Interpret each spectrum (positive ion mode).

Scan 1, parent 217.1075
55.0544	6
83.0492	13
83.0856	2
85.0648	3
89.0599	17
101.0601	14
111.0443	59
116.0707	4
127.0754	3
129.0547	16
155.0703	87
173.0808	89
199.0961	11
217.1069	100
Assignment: Composition C10H17O5+; not identified further. RT 1.8 min.
Peak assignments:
m/z 55.0544 C4H7+
m/z 83.0492 C5H7O+
m/z 89.0599 C4H9O2+
m/z 101.0601 C5H9O2+
m/z 111.0443 C6H7O2+
m/z 129.0547 C6H9O3+
m/z 155.0703 C8H11O3+
m/z 173.0808 C8H13O4+
m/z 199.0961 C10H15O4+
m/z 217.1069 C10H17O5+ (precursor)

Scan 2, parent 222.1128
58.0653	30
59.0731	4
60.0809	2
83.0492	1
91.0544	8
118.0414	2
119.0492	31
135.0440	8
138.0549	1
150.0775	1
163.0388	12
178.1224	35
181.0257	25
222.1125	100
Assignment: Composition C12H16NO3+; not identified further. RT 1.9 min.
Structure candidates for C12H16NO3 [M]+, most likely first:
C[N+](C)(C)CC(=O)c1ccc(C(=O)O)cc1 (in silico) (9%)
C[N+](C)(C)C(C(=O)O)C(=O)c1ccccc1 (in silico) (7%)
not listed (84%)
Peak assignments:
m/z 58.0653 C3H8N+
m/z 60.0809 C3H10N+
m/z 91.0544 C7H7+
m/z 119.0492 C8H7O+
m/z 135.0440 C8H7O2+
m/z 163.0388 C9H7O3+
m/z 178.1224 C11H16NO+
m/z 222.1125 C12H16NO3+ (precursor)

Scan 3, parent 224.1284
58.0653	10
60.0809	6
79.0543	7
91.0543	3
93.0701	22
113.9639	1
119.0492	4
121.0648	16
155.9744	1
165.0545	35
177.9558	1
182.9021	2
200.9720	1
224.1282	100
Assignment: Composition C12H18NO3+; not identified further. RT 1.9 min.
Structure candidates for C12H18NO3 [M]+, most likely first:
tyrosine betaine, C[N+](C)(C)C(Cc1ccc(O)cc1)C(=O)O (10%)
C[N+](C)(C)CC(OC(=O)O)c1ccccc1 (in silico) (5%)
not listed (85%)
Peak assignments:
m/z 58.0653 C3H8N+
m/z 60.0809 C3H10N+
m/z 79.0543 C6H7+
m/z 91.0543 C7H7+
m/z 93.0701 C7H9+
m/z 119.0492 C8H7O+
m/z 121.0648 C8H9O+
m/z 165.0545 C9H9O3+
m/z 224.1282 C12H18NO3+ (precursor)

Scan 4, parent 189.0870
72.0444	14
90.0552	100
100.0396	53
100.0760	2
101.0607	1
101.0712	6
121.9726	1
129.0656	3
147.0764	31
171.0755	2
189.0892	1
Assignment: Ion C7H13N2O4+, likely [M+H]+ of C7H12N2O4; structure open. Likely class: Carboxylic acids and derivatives. RT 1.9 min.
Structure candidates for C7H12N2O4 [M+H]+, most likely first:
2-[(2-acetamidoacetyl)amino]propanoic acid, CC(=O)NCC(=O)NC(C)C(=O)O (48%)
not listed (52%)
Peak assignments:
m/z 72.0444 C3H6NO+
m/z 90.0552 C3H8NO2+
m/z 100.0396 C4H6NO2+
m/z 101.0712 C4H9N2O+
m/z 147.0764 C5H11N2O3+
m/z 189.0892 C7H13N2O4+ (precursor)

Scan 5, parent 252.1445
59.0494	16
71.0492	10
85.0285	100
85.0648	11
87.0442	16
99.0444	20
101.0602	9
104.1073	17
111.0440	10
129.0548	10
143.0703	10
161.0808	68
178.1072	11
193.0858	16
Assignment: Ion C10H22NO6+, likely [M+NH4]+ of C10H18O6; structure open. RT 1.9 min.
Peak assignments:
m/z 59.0494 C3H7O+
m/z 71.0492 C4H7O+
m/z 85.0285 C4H5O2+
m/z 85.0648 C5H9O+
m/z 87.0442 C4H7O2+
m/z 99.0444 C5H7O2+
m/z 101.0602 C5H9O2+
m/z 111.0440 C6H7O2+
m/z 129.0548 C6H9O3+
m/z 143.0703 C7H11O3+
m/z 161.0808 C7H13O4+
m/z 178.1072 C7H16NO4+

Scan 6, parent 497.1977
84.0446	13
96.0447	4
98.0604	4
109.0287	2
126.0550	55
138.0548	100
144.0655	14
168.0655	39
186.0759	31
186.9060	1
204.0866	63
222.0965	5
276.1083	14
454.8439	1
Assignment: C19H32N2O13, seen as [M+H]+. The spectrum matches (NAG)(NAM)-None, CC(=O)NC1C(OC2C(CO)OC(O)C(NC(C)=O)C2OC(C)C(=O)O)OC(CO)C(O)C1O (MSI level 2). Compound class: Organic oxygen compounds / Organooxygen compounds. RT 2.0 min.
Peak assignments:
m/z 84.0446 C4H6NO+
m/z 98.0604 C5H8NO+
m/z 126.0550 C6H8NO2+
m/z 138.0548 C7H8NO2+
m/z 144.0655 C6H10NO3+
m/z 168.0655 C8H10NO3+
m/z 186.0759 C8H12NO4+
m/z 204.0866 C8H14NO5+ HexNAc oxonium
m/z 276.1083 C11H18NO7+ (*C1C(CO)OC(O)C(NC(C)=O)C1OC(C)C(=O)O)

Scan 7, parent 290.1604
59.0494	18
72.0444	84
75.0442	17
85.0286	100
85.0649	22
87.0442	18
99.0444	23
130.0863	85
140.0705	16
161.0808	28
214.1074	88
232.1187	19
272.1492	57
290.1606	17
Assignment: Ion C13H24NO6+, likely [M+H]+ of C13H23NO6; structure open. RT 2.0 min.
Peak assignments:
m/z 59.0494 C3H7O+
m/z 72.0444 C3H6NO+
m/z 75.0442 C3H7O2+
m/z 85.0286 C4H5O2+
m/z 85.0649 C5H9O+
m/z 87.0442 C4H7O2+
m/z 99.0444 C5H7O2+
m/z 130.0863 C6H12NO2+
m/z 140.0705 C7H10NO2+
m/z 161.0808 C7H13O4+
m/z 214.1074 C10H16NO4+
m/z 232.1187 C10H18NO5+
m/z 272.1492 C13H22NO5+
m/z 290.1606 C13H24NO6+ (precursor)

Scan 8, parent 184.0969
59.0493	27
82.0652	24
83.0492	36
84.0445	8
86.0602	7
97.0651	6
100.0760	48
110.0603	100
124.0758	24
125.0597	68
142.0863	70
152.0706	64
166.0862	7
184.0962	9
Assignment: Composition C9H14NO3+; not identified further. RT 2.0 min.
Peak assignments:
m/z 59.0493 C3H7O+
m/z 82.0652 C5H8N+
m/z 83.0492 C5H7O+
m/z 84.0445 C4H6NO+
m/z 86.0602 C4H8NO+
m/z 97.0651 C6H9O+
m/z 100.0760 C5H10NO+
m/z 110.0603 C6H8NO+
m/z 124.0758 C7H10NO+
m/z 125.0597 C7H9O2+
m/z 142.0863 C7H12NO2+
m/z 152.0706 C8H10NO2+
m/z 166.0862 C9H12NO2+
m/z 184.0962 C9H14NO3+ (precursor)

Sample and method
Source given for the study: Cyanobacteria
Mass spectrometer: Q Exactive
Preparation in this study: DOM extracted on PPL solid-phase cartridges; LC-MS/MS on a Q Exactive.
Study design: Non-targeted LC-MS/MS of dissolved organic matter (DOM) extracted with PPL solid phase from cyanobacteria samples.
Material: dissolved organic matter PPL extract
Extract: PPL solid phase extraction
Dataset: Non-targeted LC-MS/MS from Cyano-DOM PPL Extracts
